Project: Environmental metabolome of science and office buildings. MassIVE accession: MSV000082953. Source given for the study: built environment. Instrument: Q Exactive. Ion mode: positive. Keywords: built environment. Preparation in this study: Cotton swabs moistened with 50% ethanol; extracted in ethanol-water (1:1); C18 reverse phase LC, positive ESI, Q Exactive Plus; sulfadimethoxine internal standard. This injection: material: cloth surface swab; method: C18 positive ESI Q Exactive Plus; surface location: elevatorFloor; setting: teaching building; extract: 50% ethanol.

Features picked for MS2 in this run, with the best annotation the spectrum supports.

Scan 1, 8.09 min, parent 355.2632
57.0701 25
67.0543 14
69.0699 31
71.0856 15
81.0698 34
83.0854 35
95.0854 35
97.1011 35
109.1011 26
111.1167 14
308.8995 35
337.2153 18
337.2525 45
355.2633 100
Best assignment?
Ion formula C24H35O2+; adduct and structure open. Confidence 0.92.
Annotated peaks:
- 355.2633: precursor
- 337.2525: C24H33O+ (loss of H2O)
- 111.1167: C8H15+
- 109.1011: C8H13+
- 97.1011: C7H13+
- 95.0854: C7H11+
- 83.0854: C6H11+
- 81.0698: C6H9+
- 71.0856: C5H11+
- 69.0699: C5H9+
- 67.0543: C5H7+
- 57.0701: C4H9+

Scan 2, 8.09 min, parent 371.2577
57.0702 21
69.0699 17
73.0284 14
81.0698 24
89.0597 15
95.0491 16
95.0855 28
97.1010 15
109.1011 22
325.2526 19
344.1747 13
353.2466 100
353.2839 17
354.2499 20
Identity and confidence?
Ion formula C24H35O3+; adduct and structure open. Confidence 0.98.
Annotated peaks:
- 353.2466: C24H33O2+ (loss of H2O)
- 325.2526: C23H33O+ (loss of CH2O2)
- 109.1011: C8H13+
- 97.1010: C7H13+
- 95.0855: C7H11+
- 95.0491: C6H7O+
- 81.0698: C6H9+
- 73.0284: C3H5O2+
- 69.0699: C5H9+
- 57.0702: C4H9+

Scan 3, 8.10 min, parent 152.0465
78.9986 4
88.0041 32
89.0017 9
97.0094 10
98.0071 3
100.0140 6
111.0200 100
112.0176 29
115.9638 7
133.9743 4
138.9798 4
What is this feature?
Unknown.

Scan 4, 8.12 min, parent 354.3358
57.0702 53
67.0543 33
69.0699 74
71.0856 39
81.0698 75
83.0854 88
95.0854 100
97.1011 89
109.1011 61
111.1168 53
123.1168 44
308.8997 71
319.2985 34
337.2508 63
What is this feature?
Ion formula C22H44NO2+; adduct and structure open. Confidence 1.00.
Annotated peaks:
- 319.2985: C22H39O+ (loss of H2O + NH3)
- 123.1168: C9H15+
- 111.1168: C8H15+
- 109.1011: C8H13+
- 97.1011: C7H13+
- 95.0854: C7H11+
- 83.0854: C6H11+
- 81.0698: C6H9+
- 71.0856: C5H11+
- 69.0699: C5H9+
- 67.0543: C5H7+
- 57.0702: C4H9+

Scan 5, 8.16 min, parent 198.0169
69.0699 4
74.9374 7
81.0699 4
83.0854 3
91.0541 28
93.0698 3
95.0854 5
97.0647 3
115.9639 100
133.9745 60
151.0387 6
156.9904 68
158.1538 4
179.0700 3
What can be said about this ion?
Unassigned.

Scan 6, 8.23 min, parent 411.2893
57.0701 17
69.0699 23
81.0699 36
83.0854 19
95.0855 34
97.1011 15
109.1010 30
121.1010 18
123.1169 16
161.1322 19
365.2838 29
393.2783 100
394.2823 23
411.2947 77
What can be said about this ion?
Unknown.

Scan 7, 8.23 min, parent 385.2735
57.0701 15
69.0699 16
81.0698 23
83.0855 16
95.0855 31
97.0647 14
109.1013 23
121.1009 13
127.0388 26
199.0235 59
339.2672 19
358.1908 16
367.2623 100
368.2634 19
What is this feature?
Ion formula C25H37O3+; adduct and structure open. Confidence 0.96.
Annotated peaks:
- 367.2623: C25H35O2+ (loss of H2O)
- 339.2672: C24H35O+ (loss of CH2O2)
- 127.0388: C6H7O3+
- 121.1009: C9H13+
- 109.1013: C8H13+
- 97.0647: C6H9O+
- 95.0855: C7H11+
- 83.0855: C6H11+
- 81.0698: C6H9+
- 69.0699: C5H9+
- 57.0701: C4H9+

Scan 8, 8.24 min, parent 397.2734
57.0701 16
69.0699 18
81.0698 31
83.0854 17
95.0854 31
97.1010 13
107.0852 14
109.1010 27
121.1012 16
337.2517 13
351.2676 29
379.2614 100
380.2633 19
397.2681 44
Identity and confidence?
Ion formula C26H37O3+; adduct and structure open. Confidence 0.98.
Annotated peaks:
- 379.2614: C26H35O2+ (loss of H2O)
- 351.2676: C25H35O+ (loss of CH2O2)
- 337.2517: C24H33O+ (loss of C2H4O2)
- 121.1012: C9H13+
- 109.1010: C8H13+
- 107.0852: C8H11+
- 97.1010: C7H13+
- 95.0854: C7H11+
- 83.0854: C6H11+
- 81.0698: C6H9+
- 69.0699: C5H9+
- 57.0701: C4H9+

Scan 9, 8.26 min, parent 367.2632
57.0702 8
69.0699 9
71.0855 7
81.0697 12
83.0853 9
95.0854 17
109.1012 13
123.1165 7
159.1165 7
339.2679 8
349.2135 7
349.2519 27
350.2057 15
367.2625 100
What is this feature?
Ion formula C25H35O2+; adduct and structure open. This ion alone may not settle the call. Confidence 0.91. Possibly an in-source product of 7.
Annotated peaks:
- 367.2625: precursor
- 349.2519: C25H33O+ (loss of H2O)
- 339.2679: C24H35O+ (loss of CO)
- 159.1165: C12H15+
- 123.1165: C9H15+
- 109.1012: C8H13+
- 95.0854: C7H11+
- 83.0853: C6H11+
- 81.0697: C6H9+
- 71.0855: C5H11+
- 69.0699: C5H9+
- 57.0702: C4H9+

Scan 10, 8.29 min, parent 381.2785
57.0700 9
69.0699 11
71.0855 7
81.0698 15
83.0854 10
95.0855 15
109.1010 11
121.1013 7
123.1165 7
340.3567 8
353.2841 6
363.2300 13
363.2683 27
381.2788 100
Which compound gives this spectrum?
Tentative composition C26H37O2+. Confidence 0.77.
Annotated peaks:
- 381.2788: precursor
- 363.2683: C26H35O+ (loss of H2O)
- 353.2841: C25H37O+ (loss of CO)
- 123.1165: C9H15+
- 121.1013: C9H13+
- 109.1010: C8H13+
- 95.0855: C7H11+
- 83.0854: C6H11+
- 81.0698: C6H9+
- 71.0855: C5H11+
- 69.0699: C5H9+
- 57.0700: C4H9+

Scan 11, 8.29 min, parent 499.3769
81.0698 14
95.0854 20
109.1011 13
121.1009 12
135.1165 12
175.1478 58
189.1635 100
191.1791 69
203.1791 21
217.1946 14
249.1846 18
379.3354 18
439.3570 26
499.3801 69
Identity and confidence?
Ion formula C32H51O4+; adduct and structure open. Likely class: Prenol lipids. Confidence 1.00.
Annotated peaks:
- 499.3801: precursor
- 439.3570: C30H47O2+ (loss of C2H4O2)
- 379.3354: C28H43+
- 249.1846: C16H25O2+
- 217.1946: C16H25+
- 203.1791: C15H23+
- 191.1791: C14H23+
- 189.1635: C14H21+
- 175.1478: C13H19+
- 135.1165: C10H15+
- 121.1009: C9H13+
- 109.1011: C8H13+
- 95.0854: C7H11+
- 81.0698: C6H9+

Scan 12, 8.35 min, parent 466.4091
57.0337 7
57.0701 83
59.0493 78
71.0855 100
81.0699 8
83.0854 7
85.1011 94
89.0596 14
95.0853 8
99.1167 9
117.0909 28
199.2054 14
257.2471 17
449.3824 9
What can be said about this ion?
Likely formula C25H52O6 ([M+NH4]+, ion C25H56NO6+). Likely class: Organooxygen compounds. Confidence 0.98.
Annotated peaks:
- 449.3824: C25H53O6+ (loss of NH3)
- 199.2054: C13H27O+
- 117.0909: C6H13O2+
- 99.1167: C7H15+
- 95.0853: C7H11+
- 85.1011: C6H13+
- 83.0854: C6H11+
- 81.0699: C6H9+
- 71.0855: C5H11+
- 59.0493: C3H7O+
- 57.0701: C4H9+
- 57.0337: C3H5O+
Structure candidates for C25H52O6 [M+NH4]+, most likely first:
- CCCCCCCCCCOC(C)COC(C)COC(C)COC(C)COC(C)CO (0.17)
- CCCCCCCCCCOCC(C)OCC(C)OCC(C)OCC(C)OCC(C)O (in silico) (0.16)
- not listed (0.67)

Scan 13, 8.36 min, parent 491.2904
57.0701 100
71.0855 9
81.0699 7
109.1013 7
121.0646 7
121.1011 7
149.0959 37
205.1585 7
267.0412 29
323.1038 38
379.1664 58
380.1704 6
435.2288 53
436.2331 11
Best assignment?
Likely formula C28H43O5P ([M+H]+, ion C28H44O5P+). Confidence 0.94.
Annotated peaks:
- 435.2288: C24H36O5P+ (loss of C4H8)
- 379.1664: C20H28O5P+
- 323.1038: C16H20O5P+
- 267.0412: C12H12O5P+
- 205.1585: C14H21O+
- 149.0959: C10H13O+
- 121.1011: C9H13+
- 121.0646: C8H9O+
- 109.1013: C8H13+
- 81.0699: C6H9+
- 71.0855: C5H11+
- 57.0701: C4H9+

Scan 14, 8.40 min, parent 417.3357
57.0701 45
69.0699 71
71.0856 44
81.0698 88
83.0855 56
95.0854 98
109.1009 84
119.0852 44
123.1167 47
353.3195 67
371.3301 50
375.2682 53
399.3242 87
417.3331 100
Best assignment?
Unassigned.

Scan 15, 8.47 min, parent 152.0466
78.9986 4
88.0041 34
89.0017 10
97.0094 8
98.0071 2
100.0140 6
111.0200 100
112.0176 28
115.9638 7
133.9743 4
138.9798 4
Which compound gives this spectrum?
No annotation.

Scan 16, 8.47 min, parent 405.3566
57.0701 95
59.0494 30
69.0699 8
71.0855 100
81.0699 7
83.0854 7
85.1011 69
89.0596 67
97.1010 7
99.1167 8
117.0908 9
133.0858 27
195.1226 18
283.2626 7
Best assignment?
Likely formula C23H48O5 ([M+H]+, ion C23H49O5+). Likely class: Organooxygen compounds. Confidence 0.96.
Annotated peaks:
- 195.1226: C8H19O5+
- 117.0908: C6H13O2+
- 99.1167: C7H15+
- 97.1010: C7H13+
- 85.1011: C6H13+
- 83.0854: C6H11+
- 81.0699: C6H9+
- 71.0855: C5H11+
- 69.0699: C5H9+
- 59.0494: C3H7O+
- 57.0701: C4H9+
Structure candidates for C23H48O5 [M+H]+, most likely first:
- 2-[2-[2-(2-pentadecoxyethoxy)ethoxy]ethoxy]ethanol, CCCCCCCCCCCCCCCOCCOCCOCCOCCO (0.30)
- CC(C)CCCC(C)CCCC(C)CCOCCOCCOCCOCCO (0.04)
- not listed (0.66)

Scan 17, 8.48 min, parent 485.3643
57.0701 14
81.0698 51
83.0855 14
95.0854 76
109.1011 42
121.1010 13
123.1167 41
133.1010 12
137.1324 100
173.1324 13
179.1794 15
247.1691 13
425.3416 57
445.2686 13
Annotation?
Ion formula C31H49O4+; adduct and structure open. Likely class: Prenol lipids. Confidence 1.00.
Annotated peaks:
- 425.3416: C29H45O2+ (loss of C2H4O2)
- 247.1691: C16H23O2+
- 179.1794: C13H23+
- 173.1324: C13H17+
- 137.1324: C10H17+
- 133.1010: C10H13+
- 123.1167: C9H15+
- 121.1010: C9H13+
- 109.1011: C8H13+
- 95.0854: C7H11+
- 83.0855: C6H11+
- 81.0698: C6H9+
- 57.0701: C4H9+

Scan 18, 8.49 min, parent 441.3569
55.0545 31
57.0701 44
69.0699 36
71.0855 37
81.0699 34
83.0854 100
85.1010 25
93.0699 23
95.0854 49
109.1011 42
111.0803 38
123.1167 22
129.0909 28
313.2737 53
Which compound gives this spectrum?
Tentative composition C26H49O5+. This ion alone may not settle the call. Confidence 0.67.
Annotated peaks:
- 313.2737: C19H37O3+
- 129.0909: C7H13O2+
- 123.1167: C9H15+
- 111.0803: C7H11O+
- 109.1011: C8H13+
- 95.0854: C7H11+
- 93.0699: C7H9+
- 85.1010: C6H13+
- 83.0854: C6H11+
- 81.0699: C6H9+
- 71.0855: C5H11+
- 69.0699: C5H9+
- 57.0701: C4H9+
- 55.0545: C4H7+

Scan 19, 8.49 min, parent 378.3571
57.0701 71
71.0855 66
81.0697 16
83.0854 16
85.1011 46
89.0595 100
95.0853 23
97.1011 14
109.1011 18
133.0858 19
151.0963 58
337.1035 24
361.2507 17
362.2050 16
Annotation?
Likely formula C21H44O4 ([M+NH4]+, ion C21H48NO4+). Likely class: Organooxygen compounds. Confidence 0.95.
Annotated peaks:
- 151.0963: C6H15O4+
- 109.1011: C8H13+
- 97.1011: C7H13+
- 95.0853: C7H11+
- 85.1011: C6H13+
- 83.0854: C6H11+
- 81.0697: C6H9+
- 71.0855: C5H11+
- 57.0701: C4H9+
Structure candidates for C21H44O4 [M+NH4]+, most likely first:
- 2-[2-(2-pentadecoxyethoxy)ethoxy]ethanol, CCCCCCCCCCCCCCCOCCOCCOCCO (0.30)
- not listed (0.70)

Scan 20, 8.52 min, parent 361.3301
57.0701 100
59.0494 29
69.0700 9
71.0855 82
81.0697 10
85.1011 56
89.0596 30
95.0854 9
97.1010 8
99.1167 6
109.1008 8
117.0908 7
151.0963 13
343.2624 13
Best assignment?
Level 3: related to MG 18:0, with +H2 (+2.0157 Da). So [M+H]+ of C21H44O4. Reads as two more hydrogens (a reduced form). The formula is firmer than the structure.
Annotated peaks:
- 109.1008: C8H13+
- 99.1167: C7H15+
- 97.1010: C7H13+
- 95.0854: C7H11+
- 85.1011: C6H13+
- 81.0697: C6H9+
- 71.0855: C5H11+
- 69.0700: C5H9+
- 59.0494: C3H7O+
- 57.0701: C4H9+

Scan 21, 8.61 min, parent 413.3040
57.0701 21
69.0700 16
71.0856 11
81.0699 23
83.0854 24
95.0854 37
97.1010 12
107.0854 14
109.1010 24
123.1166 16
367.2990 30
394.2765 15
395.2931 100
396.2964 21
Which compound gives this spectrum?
Ion formula C27H41O3+; adduct and structure open. Confidence 0.97.
Annotated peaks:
- 395.2931: C27H39O2+ (loss of H2O)
- 367.2990: C26H39O+ (loss of CH2O2)
- 123.1166: C9H15+
- 109.1010: C8H13+
- 107.0854: C8H11+
- 97.1010: C7H13+
- 95.0854: C7H11+
- 83.0854: C6H11+
- 81.0699: C6H9+
- 71.0856: C5H11+
- 69.0700: C5H9+
- 57.0701: C4H9+

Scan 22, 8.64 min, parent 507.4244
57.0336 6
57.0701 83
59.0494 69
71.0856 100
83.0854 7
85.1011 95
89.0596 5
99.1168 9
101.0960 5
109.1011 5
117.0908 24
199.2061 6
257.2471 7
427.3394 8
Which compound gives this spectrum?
Likely formula C28H58O7 ([M+H]+, ion C28H59O7+). Likely class: Organooxygen compounds. Confidence 0.97.
Annotated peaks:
- 257.2471: C16H33O2+
- 199.2061: C13H27O+
- 117.0908: C6H13O2+
- 109.1011: C8H13+
- 101.0960: C6H13O+
- 99.1168: C7H15+
- 85.1011: C6H13+
- 83.0854: C6H11+
- 71.0856: C5H11+
- 59.0494: C3H7O+
- 57.0701: C4H9+
- 57.0336: C3H5O+
Structure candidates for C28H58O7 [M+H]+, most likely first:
- CCCCCCCCCCCCOCC(C)OCC(C)OCC(C)OCC(C)OCCOCCO (0.16)
- CCCCCCCCCCOCC(C)OCC(C)OCC(C)OCC(C)OCC(C)OCC(C)O (in silico) (0.07)
- not listed (0.77)

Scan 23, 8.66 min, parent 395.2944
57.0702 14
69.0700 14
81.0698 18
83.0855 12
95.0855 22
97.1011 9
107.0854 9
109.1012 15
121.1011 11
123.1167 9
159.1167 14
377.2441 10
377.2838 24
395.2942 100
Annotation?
Formula only (level 4): ion C27H39O2+; adduct uncertain. May be an in-source fragment of 21.
Annotated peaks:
- 395.2942: precursor
- 377.2838: C27H37O+ (loss of H2O)
- 159.1167: C12H15+
- 123.1167: C9H15+
- 121.1011: C9H13+
- 109.1012: C8H13+
- 107.0854: C8H11+
- 97.1011: C7H13+
- 95.0855: C7H11+
- 83.0855: C6H11+
- 81.0698: C6H9+
- 69.0700: C5H9+
- 57.0702: C4H9+

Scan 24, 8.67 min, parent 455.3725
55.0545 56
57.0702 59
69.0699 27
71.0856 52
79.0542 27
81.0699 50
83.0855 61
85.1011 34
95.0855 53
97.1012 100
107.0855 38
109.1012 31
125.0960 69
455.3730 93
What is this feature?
Tentative composition C27H51O5+. Likely class: Glycerolipids. Confidence 0.88.
Annotated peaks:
- 455.3730: precursor
- 125.0960: C8H13O+
- 109.1012: C8H13+
- 107.0855: C8H11+
- 97.1012: C7H13+
- 95.0855: C7H11+
- 85.1011: C6H13+
- 83.0855: C6H11+
- 81.0699: C6H9+
- 79.0542: C6H7+
- 71.0856: C5H11+
- 69.0699: C5H9+
- 57.0702: C4H9+
- 55.0545: C4H7+

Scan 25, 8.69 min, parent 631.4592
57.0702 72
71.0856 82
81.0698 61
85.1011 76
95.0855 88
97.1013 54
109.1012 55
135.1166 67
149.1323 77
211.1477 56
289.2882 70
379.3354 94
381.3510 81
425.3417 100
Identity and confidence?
Likely formula C38H62O7 ([M+H]+, ion C38H63O7+). Confidence 0.91.
Annotated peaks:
- 425.3417: C29H45O2+
- 381.3510: C28H45+
- 379.3354: C28H43+
- 289.2882: C21H37+
- 211.1477: C16H19+
- 149.1323: C11H17+
- 135.1166: C10H15+
- 109.1012: C8H13+
- 97.1013: C7H13+
- 95.0855: C7H11+
- 85.1011: C6H13+
- 81.0698: C6H9+
- 71.0856: C5H11+
- 57.0702: C4H9+

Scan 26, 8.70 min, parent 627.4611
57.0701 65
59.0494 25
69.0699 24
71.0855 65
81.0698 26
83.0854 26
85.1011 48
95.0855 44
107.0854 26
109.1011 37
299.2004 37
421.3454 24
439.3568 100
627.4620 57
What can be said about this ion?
Ion formula C39H63O6+; adduct and structure open. Likely class: Prenol lipids. Confidence 0.93.
Annotated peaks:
- 627.4620: precursor
- 439.3568: C30H47O2+
- 421.3454: C30H45O+
- 299.2004: C20H27O2+
- 109.1011: C8H13+
- 107.0854: C8H11+
- 95.0855: C7H11+
- 85.1011: C6H13+
- 83.0854: C6H11+
- 81.0698: C6H9+
- 71.0855: C5H11+
- 69.0699: C5H9+
- 59.0494: C3H7O+
- 57.0701: C4H9+

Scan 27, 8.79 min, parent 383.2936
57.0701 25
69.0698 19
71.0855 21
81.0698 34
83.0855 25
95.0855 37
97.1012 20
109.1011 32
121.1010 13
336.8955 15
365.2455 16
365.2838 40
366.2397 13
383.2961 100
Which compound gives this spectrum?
Ion formula C26H39O2+; adduct and structure open. Confidence 0.97.
Annotated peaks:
- 383.2961: precursor
- 365.2838: C26H37O+ (loss of H2O)
- 121.1010: C9H13+
- 109.1011: C8H13+
- 97.1012: C7H13+
- 95.0855: C7H11+
- 83.0855: C6H11+
- 81.0698: C6H9+
- 71.0855: C5H11+
- 69.0698: C5H9+
- 57.0701: C4H9+

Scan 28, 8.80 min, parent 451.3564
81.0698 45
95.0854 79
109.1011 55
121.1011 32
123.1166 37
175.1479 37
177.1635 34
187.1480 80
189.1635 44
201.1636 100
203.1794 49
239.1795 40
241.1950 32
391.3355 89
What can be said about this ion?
Unassigned.

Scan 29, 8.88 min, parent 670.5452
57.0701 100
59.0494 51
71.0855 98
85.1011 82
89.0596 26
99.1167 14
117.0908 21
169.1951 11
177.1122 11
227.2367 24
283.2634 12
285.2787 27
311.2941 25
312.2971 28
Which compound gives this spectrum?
Likely formula C35H72O10 ([M+NH4]+, ion C35H76NO10+). Likely class: Organooxygen compounds. Confidence 0.97.
Annotated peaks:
- 311.2941: C20H39O2+
- 285.2787: C18H37O2+
- 283.2634: C18H35O2+
- 227.2367: C15H31O+
- 169.1951: C12H25+
- 117.0908: C6H13O2+
- 99.1167: C7H15+
- 85.1011: C6H13+
- 71.0855: C5H11+
- 59.0494: C3H7O+
- 57.0701: C4H9+
Structure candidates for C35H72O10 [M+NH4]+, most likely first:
- CCCCCCCCCCCCOCC(C)OCC(C)OCC(C)OCC(C)OCC(C)OCCOCCOCCOCCO (0.49)
- not listed (0.51)

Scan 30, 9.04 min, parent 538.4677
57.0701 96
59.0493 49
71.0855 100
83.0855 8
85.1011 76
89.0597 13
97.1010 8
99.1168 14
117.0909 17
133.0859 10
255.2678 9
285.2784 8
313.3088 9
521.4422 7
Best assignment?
Likely formula C29H60O7 ([M+NH4]+, ion C29H64NO7+). Likely class: Organooxygen compounds. Confidence 0.90.
Annotated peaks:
- 521.4422: C29H61O7+ (loss of NH3)
- 285.2784: C18H37O2+
- 255.2678: C17H35O+
- 117.0909: C6H13O2+
- 99.1168: C7H15+
- 97.1010: C7H13+
- 85.1011: C6H13+
- 83.0855: C6H11+
- 71.0855: C5H11+
- 59.0493: C3H7O+
- 57.0701: C4H9+
Structure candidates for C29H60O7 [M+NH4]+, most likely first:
- CCCCCCCCCCCCCOCC(C)OCC(C)OCC(C)OCC(C)OCCOCCO (0.25)
- CCCCCCCCCCCCCCOCC(C)OCC(C)OCC(C)OCCOCCOCCO (0.04)
- CCCCCCCCCCCCCCCOCC(C)OCC(C)OCCOCCOCCOCCO (0.03)
- not listed (0.68)

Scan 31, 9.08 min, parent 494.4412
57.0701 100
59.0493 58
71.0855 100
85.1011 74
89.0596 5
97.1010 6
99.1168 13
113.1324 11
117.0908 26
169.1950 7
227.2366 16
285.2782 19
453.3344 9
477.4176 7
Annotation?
Likely formula C27H56O6 ([M+NH4]+, ion C27H60NO6+). Likely class: Organooxygen compounds. Confidence 0.99.
Annotated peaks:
- 227.2366: C15H31O+
- 169.1950: C12H25+
- 117.0908: C6H13O2+
- 113.1324: C8H17+
- 99.1168: C7H15+
- 97.1010: C7H13+
- 85.1011: C6H13+
- 71.0855: C5H11+
- 59.0493: C3H7O+
- 57.0701: C4H9+
Structure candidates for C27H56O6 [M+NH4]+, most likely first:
- CCCCCCCCCCCCOCC(C)OCC(C)OCC(C)OCC(C)OCC(C)O (in silico) (0.19)
- CCCCCCCCCCCCOC(C)COC(C)COC(C)COC(C)COC(C)CO (0.12)
- not listed (0.69)

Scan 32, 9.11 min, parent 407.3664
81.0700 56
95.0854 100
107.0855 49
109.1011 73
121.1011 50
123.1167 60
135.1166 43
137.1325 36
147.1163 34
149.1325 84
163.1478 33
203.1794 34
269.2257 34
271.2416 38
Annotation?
No confident match or formula.

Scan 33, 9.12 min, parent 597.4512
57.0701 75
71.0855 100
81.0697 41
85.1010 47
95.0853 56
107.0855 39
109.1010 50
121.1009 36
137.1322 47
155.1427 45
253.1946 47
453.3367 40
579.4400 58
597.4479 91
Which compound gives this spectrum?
Ion formula C38H61O5+; adduct and structure open. Likely class: Prenol lipids. Confidence 0.99.
Annotated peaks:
- 597.4479: precursor
- 579.4400: C38H59O4+ (loss of H2O)
- 453.3367: C30H45O3+
- 253.1946: C19H25+
- 155.1427: C10H19O+
- 137.1322: C10H17+
- 121.1009: C9H13+
- 109.1010: C8H13+
- 107.0855: C8H11+
- 95.0853: C7H11+
- 85.1010: C6H13+
- 81.0697: C6H9+
- 71.0855: C5H11+
- 57.0701: C4H9+
